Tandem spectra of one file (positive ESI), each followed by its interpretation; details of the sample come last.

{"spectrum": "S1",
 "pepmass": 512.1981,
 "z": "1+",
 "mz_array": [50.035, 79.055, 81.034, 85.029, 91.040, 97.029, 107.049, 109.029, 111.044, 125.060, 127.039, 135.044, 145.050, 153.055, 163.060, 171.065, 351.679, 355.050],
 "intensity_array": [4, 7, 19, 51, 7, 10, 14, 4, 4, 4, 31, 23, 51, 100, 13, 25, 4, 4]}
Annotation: C20H34NO14+; most likely C20H30O14 as [M+NH4]+. No structure assigned. (p = 0.99). It comes off at 1.9 min.
Assigned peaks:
  355.050 C11H15O13+ (loss of C9H19NO)
  171.065 C8H11O4+
  163.060 C6H11O5+
  153.055 C8H9O3+
  145.050 C6H9O4+
  135.044 C8H7O2+
  127.039 C6H7O3+
  125.060 C7H9O2+
  109.029 C6H5O2+
  107.049 C7H7O+
  97.029 C5H5O2+
  91.040 C3H7O3+
  85.029 C4H5O2+
  81.034 C5H5O+
  79.055 C6H7+

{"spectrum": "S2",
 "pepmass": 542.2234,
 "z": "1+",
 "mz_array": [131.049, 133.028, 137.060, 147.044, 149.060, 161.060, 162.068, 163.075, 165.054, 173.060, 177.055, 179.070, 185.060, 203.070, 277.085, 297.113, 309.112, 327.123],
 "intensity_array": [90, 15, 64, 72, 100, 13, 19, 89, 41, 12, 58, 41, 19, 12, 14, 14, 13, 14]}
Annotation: C25H36NO12+; most likely C25H32O12 as [M+NH4]+. No structure assigned. (p = 0.99). It comes off at 3.9 min.
Chance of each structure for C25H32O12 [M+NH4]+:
  COc1cc(C(OC2OC(CO)C(O)C(O)C2O)C(CO)Oc2ccc(C=CCO)cc2O)ccc1O, p=0.12
  something else, p=0.88
Assigned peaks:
  297.113 C18H17O4+
  203.070 C12H11O3+
  185.060 C12H9O2+
  179.070 C10H11O3+
  177.055 C10H9O3+
  173.060 C11H9O2+
  165.054 C9H9O3+
  163.075 C10H11O2+
  162.068 C10H10O2+•
  161.060 C10H9O2+
  149.060 C9H9O2+
  147.044 C9H7O2+
  137.060 C8H9O2+
  133.028 C8H5O2+
  131.049 C9H7O+

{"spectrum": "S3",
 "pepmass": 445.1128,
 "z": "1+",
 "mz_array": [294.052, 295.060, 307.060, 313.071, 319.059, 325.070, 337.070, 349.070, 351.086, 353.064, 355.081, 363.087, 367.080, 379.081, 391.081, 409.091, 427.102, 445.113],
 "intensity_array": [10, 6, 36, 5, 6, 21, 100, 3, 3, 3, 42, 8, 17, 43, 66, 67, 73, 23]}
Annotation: Composition C22H21O10+; not identified further. (p = 0.99). It comes off at 4.0 min.
Assigned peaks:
  445.113 C22H21O10+ (precursor)
  427.102 C22H19O9+ (loss of H2O)
  409.091 C22H17O8+ (loss of 2 H2O)
  391.081 C22H15O7+ (loss of 3 H2O)
  379.081 C21H15O7+ (loss of CH6O3)
  367.080 C20H15O7+ (loss of C2H6O3)
  363.087 C21H15O6+ (loss of CH6O4)
  355.081 C19H15O7+ (loss of C3H6O3)
  337.070 C19H13O6+ (loss of C3H8O4)
  325.070 C18H13O6+ (loss of C4H8O4)
  319.059 C19H11O5+ (loss of C3H10O5)
  313.071 C17H13O6+ (loss of C5H8O4)
  307.060 C18H11O5+ (loss of C4H10O5)
  295.060 C17H11O5+ (loss of C5H10O5)

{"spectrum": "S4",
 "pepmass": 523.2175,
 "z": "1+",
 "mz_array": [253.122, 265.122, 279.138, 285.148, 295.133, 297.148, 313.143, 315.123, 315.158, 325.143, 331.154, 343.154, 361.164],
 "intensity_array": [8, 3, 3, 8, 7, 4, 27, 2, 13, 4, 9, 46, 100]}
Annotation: C26H35O11+; most likely C26H34O11 as [M+H]+. No structure assigned. (p = 0.86). It comes off at 4.2 min.
Assigned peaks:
  361.164 C20H25O6+ (loss of C6H10O5)
  343.154 C20H23O5+ (loss of C6H12O6)
  331.154 C19H23O5+ (loss of C7H12O6)
  315.158 C19H23O4+
  313.143 C19H21O4+
  295.133 C19H19O3+
  285.148 C18H21O3+
  253.122 C17H17O2+

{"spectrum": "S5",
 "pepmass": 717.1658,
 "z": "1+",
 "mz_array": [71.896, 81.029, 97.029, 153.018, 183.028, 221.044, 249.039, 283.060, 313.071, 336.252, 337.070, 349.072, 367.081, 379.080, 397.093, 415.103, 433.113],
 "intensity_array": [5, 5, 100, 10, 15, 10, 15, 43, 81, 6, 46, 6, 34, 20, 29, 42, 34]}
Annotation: C33H33O18+; most likely C33H32O18 as [M+H]+. No structure assigned. (p = 0.92). It comes off at 4.2 min.
Chance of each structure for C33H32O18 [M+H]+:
  O=C(OCC1(O)COC(OC2C(c3c(O)cc4oc(-c5ccc(O)cc5)cc(=O)c4c3O)OC(CO)C(O)C2O)C1O)c1cc(O)c(O)c(O)c1 (in silico), p=0.14
  something else, p=0.86
Assigned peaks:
  433.113 C21H21O10+
  415.103 C21H19O9+
  379.080 C21H15O7+
  367.081 C20H15O7+
  337.070 C19H13O6+
  313.071 C17H13O6+
  283.060 C16H11O5+
  249.039 C12H9O6+
  221.044 C11H9O5+
  183.028 C8H7O5+
  153.018 C7H5O4+
  97.029 C5H5O2+

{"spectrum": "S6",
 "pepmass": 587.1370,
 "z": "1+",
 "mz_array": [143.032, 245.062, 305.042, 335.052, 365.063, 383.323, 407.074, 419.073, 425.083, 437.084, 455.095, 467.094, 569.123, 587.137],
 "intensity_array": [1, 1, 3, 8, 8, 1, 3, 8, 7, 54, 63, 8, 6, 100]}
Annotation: C26H28O14, [M+Na]+: Isovitexin 2''-O-arabinoside or an isomer (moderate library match). Oc1c(C2OC(CO)C(O)C(O)C2OC2OCC(O)C(O)C2O)c(O)cc2oc(-c3ccc(O)cc3)cc(=O)c12. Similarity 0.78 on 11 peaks. It comes off at 4.3 min.
Assigned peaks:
  587.137 C26H28NaO14+ (precursor)
  467.094 C22H20NaO10+ (loss of C4H8O4)
  455.095 C21H20NaO10+ (loss of C5H8O4)
  437.084 C21H18NaO9+ (loss of C5H10O5)
  419.073 C21H16NaO8+ (loss of C5H12O6)
  365.063 C18H14NaO7+
  335.052 C17H12NaO6+
  305.042 C16H10NaO5+
  245.062 C8H14NaO7+
  143.032 C4H8NaO4+

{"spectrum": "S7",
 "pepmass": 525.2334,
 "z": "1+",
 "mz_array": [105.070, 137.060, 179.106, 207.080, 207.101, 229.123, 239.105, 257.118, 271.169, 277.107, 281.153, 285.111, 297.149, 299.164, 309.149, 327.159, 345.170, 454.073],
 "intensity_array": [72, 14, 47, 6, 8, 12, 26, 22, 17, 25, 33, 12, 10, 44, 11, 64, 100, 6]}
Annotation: Composition C26H37O11+; not identified further. (p = 0.99). It comes off at 4.3 min.
Assigned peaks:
  345.170 C20H25O5+ (loss of C6H12O6)
  327.159 C20H23O4+ (loss of C6H14O7)
  299.164 C19H23O3+
  297.149 C19H21O3+
  281.153 C19H21O2+
  277.107 C15H17O5+
  271.169 C18H23O2+
  257.118 C16H17O3+
  229.123 C15H17O2+
  207.101 C12H15O3+
  207.080 C15H11O+
  179.106 C11H15O2+
  137.060 C8H9O2+
  105.070 C8H9+

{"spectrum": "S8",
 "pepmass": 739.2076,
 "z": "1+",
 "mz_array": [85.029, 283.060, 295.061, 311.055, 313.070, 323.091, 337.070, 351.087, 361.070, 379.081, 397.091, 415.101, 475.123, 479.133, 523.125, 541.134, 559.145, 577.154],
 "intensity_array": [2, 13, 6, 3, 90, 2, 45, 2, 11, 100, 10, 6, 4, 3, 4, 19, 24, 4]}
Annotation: C33H39O19+; most likely C33H38O19 as [M+H]+. No structure assigned. Class: Flavonoids. (p = 0.98). It comes off at 4.3 min.
Assigned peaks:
  577.154 C27H29O14+ (loss of C6H10O5)
  559.145 C27H27O13+ (loss of C6H12O6)
  541.134 C27H25O12+ (loss of C6H14O7)
  415.101 C21H19O9+
  397.091 C21H17O8+
  379.081 C21H15O7+
  361.070 C21H13O6+
  337.070 C19H13O6+
  313.070 C17H13O6+
  295.061 C17H11O5+
  283.060 C16H11O5+

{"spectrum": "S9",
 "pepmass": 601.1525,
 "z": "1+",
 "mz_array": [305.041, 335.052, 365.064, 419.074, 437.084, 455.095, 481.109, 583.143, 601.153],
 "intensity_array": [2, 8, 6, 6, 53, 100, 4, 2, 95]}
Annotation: Composition C27H30NaO14+; not identified further. (p = 0.99). It comes off at 4.3 min.
Assigned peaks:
  601.153 C27H30NaO14+ (precursor)
  481.109 C23H22NaO10+ (loss of C4H8O4)
  455.095 C21H20NaO10+ (loss of C6H10O4)
  437.084 C21H18NaO9+ (loss of C6H12O5)
  419.074 C21H16NaO8+ (loss of C6H14O6)
  365.064 C18H14NaO7+
  335.052 C17H12NaO6+

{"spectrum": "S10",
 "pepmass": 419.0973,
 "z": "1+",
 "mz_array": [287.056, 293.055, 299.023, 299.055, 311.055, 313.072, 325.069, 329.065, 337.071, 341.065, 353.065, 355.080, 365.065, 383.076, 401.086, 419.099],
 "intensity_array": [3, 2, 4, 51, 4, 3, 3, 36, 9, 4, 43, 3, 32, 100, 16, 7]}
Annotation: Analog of Scoparin (COc1cc(-c2cc(=O)c3c(O)cc(O)c(C4OC(CO)C(O)C(O)C4O)c3o2)ccc1O); mass difference -44.0262, -C2H4O. Likely C20H18O10, observed as [M+H]+. The scaffold is a hypothesis. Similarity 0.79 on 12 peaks. It comes off at 4.3 min.
Assigned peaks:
  419.099 C20H19O10+ (precursor)
  401.086 C20H17O9+ (loss of H2O)
  383.076 C20H15O8+ (loss of 2 H2O)
  365.065 C20H13O7+ (loss of 3 H2O)
  355.080 C19H15O7+ (loss of CH2O2 + H2O)
  353.065 C19H13O7+ (loss of CH6O3)
  341.065 C18H13O7+ (loss of C2H6O3)
  337.071 C19H13O6+ (loss of CH6O4)
  329.065 C17H13O7+ (loss of C3H6O3)
  311.055 C17H11O6+ (loss of C3H8O4)
  299.055 C16H11O6+ (loss of C4H8O4)

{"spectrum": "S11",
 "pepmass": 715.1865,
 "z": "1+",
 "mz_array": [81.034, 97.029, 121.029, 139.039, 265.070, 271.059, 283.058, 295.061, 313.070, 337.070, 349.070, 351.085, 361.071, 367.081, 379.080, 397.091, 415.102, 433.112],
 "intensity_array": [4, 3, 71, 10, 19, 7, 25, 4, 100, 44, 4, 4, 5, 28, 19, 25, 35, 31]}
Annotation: C34H35O17+; most likely C34H34O17 as [M+H]+. No structure assigned. (p = 0.99). It comes off at 4.4 min.
Chance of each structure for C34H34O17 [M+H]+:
  O=C(OCC1OC(OC2C(c3c(O)cc4oc(-c5ccc(O)cc5)cc(=O)c4c3O)OC(CO)C(O)C2O)C(O)C(O)C1O)c1ccc(O)cc1 (in silico), p=0.15
  O=C(OCC1OC(Oc2cc3oc(-c4ccc(O)cc4)cc(=O)c3c(O)c2C2OC(CO)C(O)C(O)C2O)C(O)C(O)C1O)c1ccc(O)cc1 (in silico), p=0.06
  something else, p=0.79
Assigned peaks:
  433.112 C21H21O10+
  415.102 C21H19O9+
  397.091 C21H17O8+
  379.080 C21H15O7+
  367.081 C20H15O7+
  361.071 C21H13O6+
  337.070 C19H13O6+
  313.070 C17H13O6+
  295.061 C17H11O5+
  271.059 C15H11O5+
  265.070 C13H13O6+
  139.039 C7H7O3+
  121.029 C7H5O2+

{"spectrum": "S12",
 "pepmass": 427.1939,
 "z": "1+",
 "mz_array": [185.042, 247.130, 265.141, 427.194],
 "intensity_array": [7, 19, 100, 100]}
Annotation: C19H32NaO9+; most likely C19H32O9 as [M+Na]+. No structure assigned. (p = 0.99). It comes off at 4.4 min.
Assigned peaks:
  427.194 C19H32NaO9+ (precursor)
  265.141 C13H22NaO4+ (loss of C6H10O5)
  247.130 C13H20NaO3+ (loss of C6H12O6)
  185.042 C6H10NaO5+

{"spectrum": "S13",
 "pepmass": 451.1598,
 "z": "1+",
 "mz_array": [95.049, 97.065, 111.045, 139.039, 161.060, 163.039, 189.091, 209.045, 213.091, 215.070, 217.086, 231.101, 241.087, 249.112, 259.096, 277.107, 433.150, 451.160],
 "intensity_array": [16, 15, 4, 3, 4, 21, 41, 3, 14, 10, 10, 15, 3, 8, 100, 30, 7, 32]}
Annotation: Composition C22H27O10+; not identified further. (p = 1.00). It comes off at 4.5 min.
Assigned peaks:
  451.160 C22H27O10+ (precursor)
  433.150 C22H25O9+ (loss of H2O)
  277.107 C15H17O5+ (loss of C7H10O5)
  259.096 C15H15O4+ (loss of C7H12O6)
  249.112 C14H17O4+
  231.101 C14H15O3+
  217.086 C13H13O3+
  215.070 C13H11O3+
  213.091 C14H13O2+
  189.091 C12H13O2+
  163.039 C9H7O3+
  111.045 C6H7O2+
  97.065 C6H9O+
  95.049 C6H7O+

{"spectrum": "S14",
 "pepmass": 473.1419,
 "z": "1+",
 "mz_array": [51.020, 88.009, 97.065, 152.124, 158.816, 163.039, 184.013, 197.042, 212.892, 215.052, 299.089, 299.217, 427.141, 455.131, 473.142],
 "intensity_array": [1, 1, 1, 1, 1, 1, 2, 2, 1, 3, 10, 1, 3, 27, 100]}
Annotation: C22H26NaO10+; most likely C22H26O10 as [M+Na]+. No structure assigned. (p = 0.95). It comes off at 4.5 min.
Assigned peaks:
  473.142 C22H26NaO10+ (precursor)
  455.131 C22H24NaO9+ (loss of H2O)
  299.089 C15H16NaO5+ (loss of C7H10O5)
  215.052 C7H12NaO6+
  197.042 C7H10NaO5+
  97.065 C6H9O+

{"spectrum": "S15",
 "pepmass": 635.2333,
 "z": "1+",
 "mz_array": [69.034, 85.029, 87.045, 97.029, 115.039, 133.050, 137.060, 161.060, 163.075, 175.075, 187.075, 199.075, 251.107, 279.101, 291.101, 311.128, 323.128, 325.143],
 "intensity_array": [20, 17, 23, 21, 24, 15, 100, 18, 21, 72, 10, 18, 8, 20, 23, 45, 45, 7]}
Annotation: Composition C31H39O14+; not identified further. (p = 1.00). It comes off at 4.6 min.
Assigned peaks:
  325.143 C20H21O4+
  323.128 C20H19O4+
  311.128 C19H19O4+
  291.101 C19H15O3+
  279.101 C18H15O3+
  251.107 C17H15O2+
  199.075 C13H11O2+
  187.075 C12H11O2+
  175.075 C11H11O2+
  163.075 C10H11O2+
  161.060 C10H9O2+
  137.060 C8H9O2+
  133.050 C5H9O4+
  115.039 C5H7O3+
  97.029 C5H5O2+
  87.045 C4H7O2+
  85.029 C4H5O2+
  69.034 C4H5O+

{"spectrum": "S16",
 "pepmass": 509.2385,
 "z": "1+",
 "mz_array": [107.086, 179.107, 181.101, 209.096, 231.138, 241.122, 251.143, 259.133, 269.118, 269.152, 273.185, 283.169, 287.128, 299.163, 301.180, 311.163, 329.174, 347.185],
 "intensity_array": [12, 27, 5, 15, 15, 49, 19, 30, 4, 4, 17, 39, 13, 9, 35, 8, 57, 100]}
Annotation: Composition C26H37O10+; not identified further. (p = 0.98). It comes off at 4.7 min.
Assigned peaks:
  347.185 C20H27O5+ (loss of C6H10O5)
  329.174 C20H25O4+ (loss of C6H12O6)
  301.180 C19H25O3+
  287.128 C17H19O4+
  283.169 C19H23O2+
  273.185 C18H25O2+
  269.118 C17H17O3+
  259.133 C16H19O3+
  251.143 C18H19O+
  241.122 C16H17O2+
  231.138 C15H19O2+
  209.096 C15H13O+
  181.101 C14H13+
  179.107 C11H15O2+
  107.086 C8H11+

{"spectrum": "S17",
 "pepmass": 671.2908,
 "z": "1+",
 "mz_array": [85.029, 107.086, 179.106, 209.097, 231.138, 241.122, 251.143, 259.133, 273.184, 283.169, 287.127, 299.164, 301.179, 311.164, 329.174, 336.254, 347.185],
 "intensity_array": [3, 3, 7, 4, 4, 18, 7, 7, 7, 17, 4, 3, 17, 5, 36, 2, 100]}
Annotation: Composition C32H47O15+; not identified further. Class: Prenol lipids. (p = 0.99). It comes off at 4.7 min.
Assigned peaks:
  347.185 C20H27O5+
  329.174 C20H25O4+
  311.164 C20H23O3+
  301.179 C19H25O3+
  283.169 C19H23O2+
  259.133 C16H19O3+
  251.143 C18H19O+
  241.122 C16H17O2+
  231.138 C15H19O2+
  179.106 C11H15O2+

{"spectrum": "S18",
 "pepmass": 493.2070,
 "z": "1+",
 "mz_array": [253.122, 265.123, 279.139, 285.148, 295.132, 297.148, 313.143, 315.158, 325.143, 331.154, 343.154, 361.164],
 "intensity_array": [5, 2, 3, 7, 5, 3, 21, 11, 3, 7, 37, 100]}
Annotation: Composition C25H33O10+; not identified further. (p = 0.98). It comes off at 4.8 min.
Assigned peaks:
  361.164 C20H25O6+ (loss of C5H8O4)
  343.154 C20H23O5+ (loss of C5H10O5)
  331.154 C19H23O5+ (loss of C6H10O5)
  315.158 C19H23O4+ (loss of C6H10O6)
  313.143 C19H21O4+ (loss of C6H12O6)
  295.132 C19H19O3+ (loss of C6H14O7)
  285.148 C18H21O3+
  253.122 C17H17O2+

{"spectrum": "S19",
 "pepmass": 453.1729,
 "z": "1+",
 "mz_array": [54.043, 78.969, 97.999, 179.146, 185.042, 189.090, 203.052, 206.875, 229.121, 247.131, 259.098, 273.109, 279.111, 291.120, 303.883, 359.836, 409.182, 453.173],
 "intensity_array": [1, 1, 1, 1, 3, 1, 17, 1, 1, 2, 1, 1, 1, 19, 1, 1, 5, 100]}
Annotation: C20H30NaO10+; most likely C20H30O10 as [M+Na]+. No structure assigned. (p = 0.97). It comes off at 4.8 min.
Assigned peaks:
  453.173 C20H30NaO10+ (precursor)
  291.120 C14H20NaO5+ (loss of C6H10O5)
  247.131 C13H20NaO3+
  203.052 C6H12NaO6+
  189.090 C12H13O2+
  185.042 C6H10NaO5+

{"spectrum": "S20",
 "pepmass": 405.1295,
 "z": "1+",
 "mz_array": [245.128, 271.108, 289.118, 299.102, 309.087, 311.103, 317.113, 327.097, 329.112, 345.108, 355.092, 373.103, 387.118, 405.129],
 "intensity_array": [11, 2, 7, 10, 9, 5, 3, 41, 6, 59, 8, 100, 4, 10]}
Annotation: C19H21N2O8+; most likely C19H20N2O8 as [M+H]+. No structure assigned. (p = 0.86). It comes off at 4.8 min.
Assigned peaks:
  405.129 C19H21N2O8+ (precursor)
  387.118 C19H19N2O7+ (loss of H2O)
  373.103 C18H17N2O7+ (loss of CH4O)
  355.092 C18H15N2O6+ (loss of CH6O2)
  345.108 C17H17N2O6+ (loss of C2H4O2)
  327.097 C17H15N2O5+ (loss of C2H6O3)
  311.103 C17H15N2O4+ (loss of C2H6O4)
  309.087 C17H13N2O4+ (loss of C2H8O4)
  299.102 C16H15N2O4+ (loss of C3H6O4)
  289.118 C15H17N2O4+ (loss of C4H4O4)
  245.128 C14H17N2O2+ (loss of C5H4O6)

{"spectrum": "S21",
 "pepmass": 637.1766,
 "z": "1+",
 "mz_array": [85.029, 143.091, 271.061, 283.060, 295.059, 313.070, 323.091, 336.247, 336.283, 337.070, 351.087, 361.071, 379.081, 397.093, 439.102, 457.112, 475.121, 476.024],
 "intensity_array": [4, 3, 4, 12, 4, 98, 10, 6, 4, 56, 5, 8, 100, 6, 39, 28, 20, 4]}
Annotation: C29H33O16+; most likely C29H32O16 as [M+H]+. No structure assigned. (p = 0.94). It comes off at 4.8 min.
Assigned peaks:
  457.112 C23H21O10+ (loss of C6H12O6)
  439.102 C23H19O9+ (loss of C6H14O7)
  397.093 C21H17O8+
  379.081 C21H15O7+
  351.087 C20H15O6+
  337.070 C19H13O6+
  323.091 C19H15O5+
  313.070 C17H13O6+
  283.060 C16H11O5+

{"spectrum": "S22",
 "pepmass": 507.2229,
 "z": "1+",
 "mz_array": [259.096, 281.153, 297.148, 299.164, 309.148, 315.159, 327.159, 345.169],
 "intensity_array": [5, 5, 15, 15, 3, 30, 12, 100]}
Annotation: Composition C26H35O10+; not identified further. (p = 0.98). It comes off at 4.8 min.
Assigned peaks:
  345.169 C20H25O5+ (loss of C6H10O5)
  327.159 C20H23O4+ (loss of C6H12O6)
  315.159 C19H23O4+ (loss of C7H12O6)
  299.164 C19H23O3+
  297.148 C19H21O3+
  281.153 C19H21O2+
  259.096 C15H15O4+

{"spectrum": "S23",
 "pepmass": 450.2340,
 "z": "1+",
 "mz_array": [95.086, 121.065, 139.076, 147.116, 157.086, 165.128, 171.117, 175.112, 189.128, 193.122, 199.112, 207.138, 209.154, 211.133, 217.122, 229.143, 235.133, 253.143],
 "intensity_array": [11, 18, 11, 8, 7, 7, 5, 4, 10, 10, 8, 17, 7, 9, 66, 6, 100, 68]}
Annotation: Level 3: related to the [M+NH4]+ ion of Atractyloside A, CC(C)(OC1OC(CO)C(O)C(O)C1O)C1CCC(O)(CO)C2CC(=O)C(C)(O)C2C1, with -CH4 (-16.0313 Da). Ion C20H36NO10+, neutral C20H32O10. Treat the relationship as a lead only. It comes off at 5.0 min.
Assigned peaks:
  253.143 C14H21O4+ (loss of C6H15NO6)
  235.133 C14H19O3+
  217.122 C14H17O2+
  207.138 C13H19O2+
  199.112 C14H15O+
  189.128 C13H17O+
  175.112 C12H15O+
  171.117 C13H15+
  147.116 C11H15+
  121.065 C8H9O+
  95.086 C7H11+

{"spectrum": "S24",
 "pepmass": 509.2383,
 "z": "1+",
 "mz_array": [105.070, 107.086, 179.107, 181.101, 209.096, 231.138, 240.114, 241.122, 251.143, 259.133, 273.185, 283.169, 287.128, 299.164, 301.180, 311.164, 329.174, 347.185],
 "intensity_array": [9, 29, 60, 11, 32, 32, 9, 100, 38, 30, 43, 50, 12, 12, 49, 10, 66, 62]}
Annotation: Composition C26H37O10+; not identified further. (p = 0.98). It comes off at 5.0 min.
Assigned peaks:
  347.185 C20H27O5+ (loss of C6H10O5)
  329.174 C20H25O4+ (loss of C6H12O6)
  311.164 C20H23O3+ (loss of C6H14O7)
  301.180 C19H25O3+
  299.164 C19H23O3+
  287.128 C17H19O4+
  283.169 C19H23O2+
  273.185 C18H25O2+
  259.133 C16H19O3+
  251.143 C18H19O+
  241.122 C16H17O2+
  231.138 C15H19O2+
  209.096 C15H13O+
  181.101 C14H13+
  179.107 C11H15O2+
  107.086 C8H11+
  105.070 C8H9+

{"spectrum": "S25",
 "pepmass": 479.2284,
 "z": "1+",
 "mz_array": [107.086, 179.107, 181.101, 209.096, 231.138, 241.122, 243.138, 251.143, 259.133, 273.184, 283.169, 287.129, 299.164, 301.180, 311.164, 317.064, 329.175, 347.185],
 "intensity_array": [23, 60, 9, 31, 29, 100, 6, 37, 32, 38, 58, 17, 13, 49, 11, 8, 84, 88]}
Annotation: Composition C25H35O9+; not identified further. (p = 0.92). It comes off at 5.1 min.
Assigned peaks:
  347.185 C20H27O5+ (loss of C5H8O4)
  329.175 C20H25O4+ (loss of C5H10O5)
  311.164 C20H23O3+ (loss of C5H12O6)
  301.180 C19H25O3+ (loss of C6H10O6)
  299.164 C19H23O3+ (loss of C6H12O6)
  287.129 C17H19O4+ (loss of C8H16O5)
  283.169 C19H23O2+ (loss of C6H12O7)
  273.184 C18H25O2+
  259.133 C16H19O3+
  251.143 C18H19O+
  243.138 C16H19O2+
  241.122 C16H17O2+
  231.138 C15H19O2+
  209.096 C15H13O+
  181.101 C14H13+
  179.107 C11H15O2+
  107.086 C8H11+

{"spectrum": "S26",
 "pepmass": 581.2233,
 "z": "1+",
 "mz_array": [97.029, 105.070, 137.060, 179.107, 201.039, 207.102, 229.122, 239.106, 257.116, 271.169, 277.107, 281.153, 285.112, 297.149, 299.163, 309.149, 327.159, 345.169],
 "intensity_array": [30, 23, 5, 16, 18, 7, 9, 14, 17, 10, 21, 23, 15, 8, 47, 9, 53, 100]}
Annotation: Composition C28H37O13+; not identified further. (p = 0.98). It comes off at 5.1 min.
Assigned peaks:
  345.169 C20H25O5+
  327.159 C20H23O4+
  309.149 C20H21O3+
  299.163 C19H23O3+
  297.149 C19H21O3+
  285.112 C17H17O4+
  281.153 C19H21O2+
  277.107 C15H17O5+
  271.169 C18H23O2+
  257.116 C16H17O3+
  239.106 C16H15O2+
  229.122 C15H17O2+
  207.102 C12H15O3+
  201.039 C8H9O6+
  179.107 C11H15O2+
  137.060 C8H9O2+
  105.070 C8H9+
  97.029 C5H5O2+

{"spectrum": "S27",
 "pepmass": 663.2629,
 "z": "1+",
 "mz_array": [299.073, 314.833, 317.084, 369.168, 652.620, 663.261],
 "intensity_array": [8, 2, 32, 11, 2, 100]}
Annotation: Composition C31H44NaO14+; not identified further. (p = 0.92). It comes off at 5.1 min.
Assigned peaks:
  663.261 C31H44NaO14+ (precursor)
  369.168 C20H26NaO5+
  317.084 C11H18NaO9+
  299.073 C11H16NaO8+

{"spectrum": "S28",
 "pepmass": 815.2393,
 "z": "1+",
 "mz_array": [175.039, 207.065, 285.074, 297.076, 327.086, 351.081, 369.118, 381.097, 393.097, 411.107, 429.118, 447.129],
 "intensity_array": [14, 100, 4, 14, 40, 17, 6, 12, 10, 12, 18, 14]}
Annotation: C39H43O19+; most likely C39H42O19 as [M+H]+. No structure assigned. Class: Flavonoids. (p = 1.00). It comes off at 5.1 min.
Chance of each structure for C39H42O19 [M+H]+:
  Spinosin 6'''-(E)-sinapoyl ester, COc1cc(C=CC(=O)OCC2OC(OC3C(c4c(OC)cc5oc(-c6ccc(O)cc6)cc(=O)c5c4O)OC(CO)C(O)C3O)C(O)C(O)C2O)cc(OC)c1O, p=0.24
  something else, p=0.76
Assigned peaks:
  447.129 C22H23O10+
  429.118 C22H21O9+
  411.107 C22H19O8+
  393.097 C22H17O7+
  381.097 C21H17O7+
  369.118 C17H21O9+
  327.086 C18H15O6+
  297.076 C17H13O5+
  207.065 C11H11O4+
  175.039 C10H7O3+

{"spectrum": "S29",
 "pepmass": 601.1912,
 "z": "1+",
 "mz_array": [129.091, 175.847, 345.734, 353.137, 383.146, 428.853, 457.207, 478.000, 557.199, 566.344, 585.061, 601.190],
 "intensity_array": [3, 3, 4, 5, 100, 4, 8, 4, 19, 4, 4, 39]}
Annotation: C28H34NaO13+; most likely C28H34O13 as [M+Na]+. No structure assigned. (p = 0.95). It comes off at 5.2 min.
Assigned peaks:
  601.190 C28H34NaO13+ (precursor)
  557.199 C27H34NaO11+ (loss of CO2)
  383.146 C20H24NaO6+
  353.137 C19H22NaO5+

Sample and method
Source: Thunbergia battiscombei
Acquired on: Orbitrap Fusion
Material: leaf
Setting: botanical garden, adult live plants
Study: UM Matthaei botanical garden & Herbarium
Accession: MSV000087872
